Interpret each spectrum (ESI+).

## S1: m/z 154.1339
# very strong (70-100%)
98.0717 [C4H8N3+ (C4H8 lost)]
# strong (30-70%)
81.0453 [C4H5N2+ (C4H11N lost)], 57.0706 [C4H9+ (C4H7N3 lost)], 57.0454 [C2H5N2+ (C6H11N lost)]
# medium (10-30%)
122.0715, 95.0611 [C5H7N2+ (C3H9N lost)]
# weak (0-10%)
112.0873 [C5H10N3+ (C3H6 lost)], 98.0969 [C6H12N+ (C2H4N2 lost)], 74.0607, 72.0448, 71.0610 [C3H7N2+ (C5H9N lost)], 70.0657 [C4H8N+ (C4H8N2 lost)], 68.0500 [C4H6N+ (C4H10N2 lost)], 54.0345 [C3H4N+]
Call: Ion C8H16N3+, likely [M+H]+ of C8H15N3; structure open. (p = 0.93). RT 11.5 min.

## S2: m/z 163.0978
# very strong (70-100%)
54.0346 [C3H4N+]
# strong (30-70%)
122.0716 [C6H8N3+ (C2H3N lost)], 81.0453 [C4H5N2+ (C4H6N2 lost)]
# medium (10-30%)
163.0981 [C8H11N4+ (precursor)], 136.0869 [C7H10N3+ (HCN lost)], 95.0609 [C5H7N2+ (C3H4N2 lost)]
# weak (0-10%)
123.0796, 121.0754, 107.0864, 93.0705, 82.0532, 68.0500 [C4H6N+ (C4H5N3 lost)], 54.9882
Call: The ion is C8H11N4+. (p = 1.00). RT 11.5 min.

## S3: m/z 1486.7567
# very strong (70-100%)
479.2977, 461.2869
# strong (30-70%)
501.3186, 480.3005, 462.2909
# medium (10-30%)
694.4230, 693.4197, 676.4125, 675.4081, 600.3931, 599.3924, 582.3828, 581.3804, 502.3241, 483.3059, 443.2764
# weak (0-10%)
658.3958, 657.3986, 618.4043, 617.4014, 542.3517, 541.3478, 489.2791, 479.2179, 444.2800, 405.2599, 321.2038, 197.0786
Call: Unknown. RT 11.5 min.

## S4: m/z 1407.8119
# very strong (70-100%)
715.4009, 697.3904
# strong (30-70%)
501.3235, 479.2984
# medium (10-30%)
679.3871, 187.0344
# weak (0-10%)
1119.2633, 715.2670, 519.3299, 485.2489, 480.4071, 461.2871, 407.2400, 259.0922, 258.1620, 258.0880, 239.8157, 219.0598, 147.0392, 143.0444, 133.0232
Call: No annotation. RT 11.6 min.

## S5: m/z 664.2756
# very strong (70-100%)
95.0860 [C7H11+]
# strong (30-70%)
123.0806 [C8H11O+], 109.0652 [C7H9O+], 107.0861 [C8H11+]
# medium (10-30%)
272.0557 [C14H10NO5+], 217.9741, 163.1116 [C11H15O+], 151.0758 [C9H11O2+], 145.1013 [C11H13+], 135.0805 [C9H11O+], 121.0649 [C8H9O+], 119.0861 [C9H11+], 111.0805 [C7H11O+], 109.1013 [C8H13+], 105.0707 [C8H9+], 97.0651 [C6H9O+], 95.0495 [C6H7O+], 93.0704 [C7H9+], 91.0547 [C7H7+], 81.0703 [C6H9+], 79.0546 [C6H7+], 69.0341 [C4H5O+], 67.0549 [C5H7+]
# weak (0-10%)
303.3386, 161.0961 [C11H13O+], 131.0857 [C10H11+], 121.1009 [C9H13+], 69.0704 [C5H9+]
Call: The ion is C36H42NO11+. (p = 0.93). RT 11.6 min.

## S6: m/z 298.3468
# very strong (70-100%)
298.3465 [C20H44N+ (precursor)], 74.0971 [C4H12N+]
# medium (10-30%)
71.0861 [C5H11+], 57.0705 [C4H9+]
# weak (0-10%)
224.2867, 85.1016 [C6H13+], 72.0813 [C4H10N+], 58.0658 [C3H8N+]
Call: The ion is C20H44N+. Likely class: Organonitrogen compounds. (p = 1.00). RT 11.6 min.

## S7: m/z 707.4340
# very strong (70-100%)
479.2982 [C25H44NaO7+], 461.2873 [C25H42NaO6+]
# strong (30-70%)
515.3347 [C29H48NaO6+]
# medium (10-30%)
613.4050, 595.3941, 443.2769 [C25H40NaO5+]
# weak (0-10%)
689.4191, 577.3881, 555.3638, 497.3226, 493.3105, 475.3038 [C26H44NaO6+], 405.2605, 363.2166 [C21H31O5+], 321.2039 [C17H30NaO4+], 251.1279 [C14H19O4+], 197.0790 [C8H14NaO4+], 159.0415, 98.9835, 90.0462
Call: Ion C37H64NaO11+, likely [M+Na]+ of C37H64O11; structure open. Likely class: Fatty Acyls. (p = 0.98). RT 11.6 min.
Chance of each structure for C37H64O11 [M+Na]+: CCC1(C2OC(C3OC(O)(CO)C(C)CC3C)CC2C)CCC(C2(C)CCC3(CC(O)C(C)C(C(C)C(OC)C(C)C(=O)OC)O3)O2)O1 (0.06) | CCC(C(=O)O)C(OC)C(C)C1OC2(CCC(C)(C3CCC(CC)(C4OC(C5OC(O)(CO)C(C)CC5C)CC4C)O3)O2)CC(O)C1C (0.05) | CCC1(C2OC(C3OC(O)(CO)C(C)CC3C)CC2C)CCC(C2(C)CCC3(CC(O)C(C)C(C(C)C(CCCC(=O)O)OC)O3)O2)O1 (0.03) | none of these (0.86)

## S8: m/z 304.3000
# very strong (70-100%)
80.0501 [C5H6N+]
# medium (10-30%)
304.3001 [C21H38N+ (precursor)], 57.0706 [C4H9+]
# weak (0-10%)
91.0547 [C7H7+], 85.1018, 71.0862 [C5H11+]
Call: The ion is C21H38N+. (p = 1.00). RT 11.6 min.

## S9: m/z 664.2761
# very strong (70-100%)
95.0860 [C7H11+]
# strong (30-70%)
123.0807 [C8H11O+], 109.0652 [C7H9O+], 107.0859 [C8H11+]
# medium (10-30%)
272.0558 [C14H10NO5+], 163.1118 [C11H15O+], 151.0757 [C9H11O2+], 145.1016 [C11H13+], 135.0810 [C9H11O+], 121.1015 [C9H13+], 121.0648 [C8H9O+], 119.0860 [C9H11+], 105.0703 [C8H9+], 95.0497 [C6H7O+], 93.0703 [C7H9+], 91.0547 [C7H7+], 81.0704 [C6H9+], 79.0548 [C6H7+], 69.0706 [C5H9+], 67.0549 [C5H7+]
# weak (0-10%)
147.1167 [C11H15+], 137.0961 [C9H13O+], 133.1013 [C10H13+], 111.0805 [C7H11O+], 109.1012 [C8H13+], 97.0650 [C6H9O+], 69.0340 [C4H5O+], 55.0549 [C4H7+]
Call: The ion is C36H42NO11+. (p = 0.93). RT 11.7 min.

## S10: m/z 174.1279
# very strong (70-100%)
174.1279 [C12H16N+ (precursor)], 132.0811 [C9H10N+ (C3H6 lost)]
# strong (30-70%)
118.0654 [C8H8N+ (C4H8 lost)]
# medium (10-30%)
159.1046 [C11H13N+•], 158.0967 [C11H12N+ (CH4 lost)], 145.0886 [C10H11N+•], 144.0809 [C10H10N+ (C2H6 lost)], 131.0733 [C9H9N+•]
# weak (0-10%)
157.1004, 146.0963 [C10H12N+ (C2H4 lost)], 130.0652 [C9H8N+ (C3H8 lost)], 127.0057, 117.0576, 106.0653 [C7H8N+ (C5H8 lost)], 91.0543 [C7H7+ (C5H9N lost)], 75.0909, 57.0705 [C4H9+]
Call: Neutral formula C12H15N ([M+H]+); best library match 2,2,4-Trimethyl-1,2-dihydroquinoline, SMILES CC1=CC(C)(C)Nc2ccccc21. No standard was run, so an isomer is possible. Compound class: Organoheterocyclic compounds > Quinolines and derivatives. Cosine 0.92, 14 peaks. RT 11.7 min.

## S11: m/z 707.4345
# very strong (70-100%)
493.3136 [C26H46NaO7+], 475.3032 [C26H44NaO6+]
# strong (30-70%)
515.3345 [C29H48NaO6+]
# medium (10-30%)
613.4070 [C35H58NaO7+ (C2H6O4 lost)], 595.3966, 497.3239 [C29H46NaO5+], 457.2928 [C26H42NaO5+], 419.2764 [C23H40NaO5+]
# weak (0-10%)
707.4348 [C37H64NaO11+ (precursor)], 689.4249 [C37H62NaO10+ (H2O lost)], 671.4173, 631.4152, 577.3873, 573.3741, 555.3658 [C32H52NaO6+], 537.3537, 521.3059, 503.2980, 477.2823, 405.2633, 401.2645, 335.2200, 321.2027, 255.1193, 237.1097 [C11H18NaO4+], 197.0784 [C8H14NaO4+]
Call: Ion C37H64NaO11+, likely [M+Na]+ of C37H64O11; structure open. Likely class: Fatty Acyls. (p = 0.94). RT 11.7 min.
Chance of each structure for C37H64O11 [M+Na]+: CCC1(C2CCC(CC)(C3OC(C4OC(O)(CO)C(C)CC4C)CC3C)O2)CCC2(CC(O)C(C)C(C(C)C(OC)C(C)C(=O)O)O2)O1 (0.13) | CCC(C(=O)O)C(OC)C(C)C1OC2(CCC(C)(C3CCC(CC)(C4OC(C5OC(O)(CO)C(C)CC5C)CC4C)O3)O2)CC(O)C1C (0.08) | CCC1(C2OC(C3OC(O)(CO)C(C)CC3C)CC2C)CCC(C2(C)CCC3(CC(OC)C(C)C(C(C)C(OC)C(C)C(=O)O)O3)O2)O1 (0.04) | none of these (0.75)

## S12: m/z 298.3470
# very strong (70-100%)
298.3470 [C20H44N+ (precursor)], 74.0971 [C4H12N+]
# medium (10-30%)
72.0814 [C4H10N+], 71.0862 [C5H11+], 57.0706 [C4H9+]
# weak (0-10%)
101.9440, 85.1018 [C6H13+], 58.0659 [C3H8N+]
Call: The ion is C20H44N+. Likely class: Organonitrogen compounds. (p = 1.00). RT 11.7 min.

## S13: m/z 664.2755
# very strong (70-100%)
95.0860 [C7H11+]
# strong (30-70%)
123.0806 [C8H11O+], 109.0652 [C7H9O+], 107.0859 [C8H11+]
# medium (10-30%)
272.0552 [C14H10NO5+], 163.1118 [C11H15O+], 151.0755 [C9H11O2+], 145.1018 [C11H13+], 135.0804 [C9H11O+], 133.1013 [C10H13+], 121.1013 [C9H13+], 121.0650 [C8H9O+], 119.0857 [C9H11+], 109.1016 [C8H13+], 105.0703 [C8H9+], 95.0495 [C6H7O+], 93.0704 [C7H9+], 91.0547 [C7H7+], 81.0704 [C6H9+], 79.0547 [C6H7+], 67.0550 [C5H7+]
# weak (0-10%)
327.0771, 217.7999, 161.0959 [C11H13O+], 111.0807 [C7H11O+], 69.0705 [C5H9+], 69.0343 [C4H5O+], 55.0550 [C4H7+]
Call: The ion is C36H42NO11+. (p = 0.93). RT 11.8 min.

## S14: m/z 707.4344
# very strong (70-100%)
479.2976 [C25H44NaO7+], 461.2877 [C25H42NaO6+]
# medium (10-30%)
613.4084 [C35H58NaO7+ (C2H6O4 lost)], 595.3980, 501.3200 [C28H46NaO6+], 493.3140 [C26H46NaO7+], 483.3076, 475.3036 [C26H44NaO6+], 443.2751
# weak (0-10%)
689.4261 [C37H62NaO10+ (H2O lost)], 577.3848, 541.3433, 515.3321, 479.2200, 405.2611 [C22H38NaO5+], 387.2541 [C24H35O4+], 338.7350, 321.2040 [C17H30NaO4+], 303.3276, 251.1239, 211.0942 [C9H16NaO4+], 169.0244, 127.8818, 124.9311
Call: Ion C37H64NaO11+, likely [M+Na]+ of C37H64O11; structure open. Likely class: Fatty Acyls. (p = 0.98). RT 11.8 min.
Chance of each structure for C37H64O11 [M+Na]+: CCC1(C2OC(C3OC(O)(CO)C(C)CC3C)CC2C)CCC(C2(C)CCC3(CC(O)C(C)C(C(C)C(OC)C(C)C(=O)OC)O3)O2)O1 (0.06) | CCC(C(=O)O)C(OC)C(C)C1OC2(CCC(C)(C3CCC(CC)(C4OC(C5OC(O)(CO)C(C)CC5C)CC4C)O3)O2)CC(O)C1C (0.05) | CCC1(C2OC(C3OC(O)(CO)C(C)CC3C)CC2C)CCC(C2(C)CCC3(CC(O)C(C)C(C(C)C(CCCC(=O)O)OC)O3)O2)O1 (0.03) | none of these (0.86)

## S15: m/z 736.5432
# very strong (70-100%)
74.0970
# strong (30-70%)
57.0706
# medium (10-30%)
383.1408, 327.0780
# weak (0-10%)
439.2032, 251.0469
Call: No confident match or formula. RT 11.8 min.

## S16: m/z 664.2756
# very strong (70-100%)
95.0860 [C7H11+]
# strong (30-70%)
123.0806 [C8H11O+], 109.0652 [C7H9O+], 107.0859 [C8H11+]
# medium (10-30%)
328.0805 [C14H16O9+•], 327.0792, 272.0551 [C14H10NO5+], 163.1120 [C11H15O+], 151.0753 [C9H11O2+], 145.1011 [C11H13+], 135.0804 [C9H11O+], 133.1013 [C10H13+], 121.1012 [C9H13+], 121.0652 [C8H9O+], 119.0862 [C9H11+], 109.1014 [C8H13+], 105.0703 [C8H9+], 95.0496 [C6H7O+], 93.0704 [C7H9+], 91.0547 [C7H7+], 81.0706 [C6H9+], 79.0547 [C6H7+], 69.0342 [C4H5O+], 67.0549 [C5H7+], 55.0549 [C4H7+]
# weak (0-10%)
111.0807 [C7H11O+], 69.0703 [C5H9+], 57.0342 [C3H5O+]
Call: The ion is C36H42NO11+. (p = 0.93). RT 11.9 min.

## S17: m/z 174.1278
# very strong (70-100%)
174.1278 [C12H16N+ (precursor)], 132.0809 [C9H10N+ (C3H6 lost)]
# strong (30-70%)
118.0655 [C8H8N+ (C4H8 lost)]
# medium (10-30%)
159.1044 [C11H13N+•], 158.0965 [C11H12N+ (CH4 lost)], 146.0963 [C10H12N+ (C2H4 lost)], 145.0888 [C10H11N+•], 144.0813 [C10H10N+ (C2H6 lost)], 131.0728 [C9H9N+•], 106.0652 [C7H8N+ (C5H8 lost)]
# weak (0-10%)
130.0654 [C9H8N+ (C3H8 lost)], 117.0575, 91.0549 [C7H7+ (C5H9N lost)], 57.0703 [C4H9+]
Call: Level 2: 2,2,4-Trimethyl-1,2-dihydroquinoline | C12H15N | [M+H]+ | CC1=CC(C)(C)Nc2ccccc21. Class: Organoheterocyclic compounds / Quinolines and derivatives. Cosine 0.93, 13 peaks. RT 11.9 min.

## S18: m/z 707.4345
# very strong (70-100%)
493.3136 [C26H46NaO7+], 475.3032 [C26H44NaO6+]
# strong (30-70%)
457.2926 [C26H42NaO5+]
# medium (10-30%)
689.4238 [C37H62NaO10+ (H2O lost)], 613.4070 [C35H58NaO7+ (C2H6O4 lost)], 595.3973, 515.3341 [C29H48NaO6+], 497.3240 [C29H46NaO5+], 405.2603
# weak (0-10%)
707.4341 [C37H64NaO11+ (precursor)], 671.4110, 631.4147, 591.3872, 589.3663, 577.3829, 573.3732, 555.3660 [C32H52NaO6+], 503.2984, 485.2880, 407.2410, 387.2498, 357.2397, 321.2041, 303.3232, 303.1931, 237.1102 [C11H18NaO4+], 209.1156, 197.0782 [C8H14NaO4+]
Call: Ion C37H64NaO11+, likely [M+Na]+ of C37H64O11; structure open. Likely class: Fatty Acyls. (p = 0.94). RT 12.0 min.
Chance of each structure for C37H64O11 [M+Na]+: CCC1(C2CCC(CC)(C3OC(C4OC(O)(CO)C(C)CC4C)CC3C)O2)CCC2(CC(O)C(C)C(C(C)C(OC)C(C)C(=O)O)O2)O1 (0.13) | CCC(C(=O)O)C(OC)C(C)C1OC2(CCC(C)(C3CCC(CC)(C4OC(C5OC(O)(CO)C(C)CC5C)CC4C)O3)O2)CC(O)C1C (0.08) | CCC1(C2OC(C3OC(O)(CO)C(C)CC3C)CC2C)CCC(C2(C)CCC3(CC(OC)C(C)C(C(C)C(OC)C(C)C(=O)O)O3)O2)O1 (0.04) | none of these (0.75)

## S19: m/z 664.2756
# very strong (70-100%)
95.0860 [C7H11+]
# strong (30-70%)
123.0806 [C8H11O+], 109.0652 [C7H9O+], 107.0859 [C8H11+]
# medium (10-30%)
272.0556 [C14H10NO5+], 163.1119 [C11H15O+], 151.0753 [C9H11O2+], 145.1012 [C11H13+], 135.0810 [C9H11O+], 133.1012 [C10H13+], 121.1013 [C9H13+], 121.0651 [C8H9O+], 119.0861 [C9H11+], 109.1014 [C8H13+], 105.0704 [C8H9+], 95.0499 [C6H7O+], 93.0704 [C7H9+], 91.0547 [C7H7+], 81.0704 [C6H9+], 79.0547 [C6H7+], 67.0549 [C5H7+]
# weak (0-10%)
244.0605 [C13H10NO4+], 161.0959 [C11H13O+], 111.0806 [C7H11O+], 97.0649 [C6H9O+], 69.0704 [C5H9+], 57.0342 [C3H5O+], 55.0550 [C4H7+]
Call: The ion is C36H42NO11+. (p = 0.93). RT 12.0 min.

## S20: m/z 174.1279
# very strong (70-100%)
174.1279 [C12H16N+ (precursor)], 132.0809 [C9H10N+ (C3H6 lost)]
# strong (30-70%)
118.0654 [C8H8N+ (C4H8 lost)]
# medium (10-30%)
159.1046 [C11H13N+•], 158.0968 [C11H12N+ (CH4 lost)], 145.0888 [C10H11N+•], 144.0812 [C10H10N+ (C2H6 lost)], 106.0654 [C7H8N+ (C5H8 lost)]
# weak (0-10%)
157.1001, 146.0963 [C10H12N+ (C2H4 lost)], 142.0778, 131.0730, 130.0650 [C9H8N+ (C3H8 lost)], 117.0575, 65.9287, 57.0705 [C4H9+]
Call: Putatively 2,2,4-Trimethyl-1,2-dihydroquinoline (C12H15N, [M+H]+): CC1=CC(C)(C)Nc2ccccc21. Compound class: Quinolines and derivatives. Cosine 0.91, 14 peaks. RT 12.0 min.

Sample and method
Mass spectrometer: Q Exactive HF
Preparation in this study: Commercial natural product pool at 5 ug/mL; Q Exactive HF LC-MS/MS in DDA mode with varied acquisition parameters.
Run details: dose: 5 ug/mL; method: DDA, NCE 50; material: commercial natural products pool
Study: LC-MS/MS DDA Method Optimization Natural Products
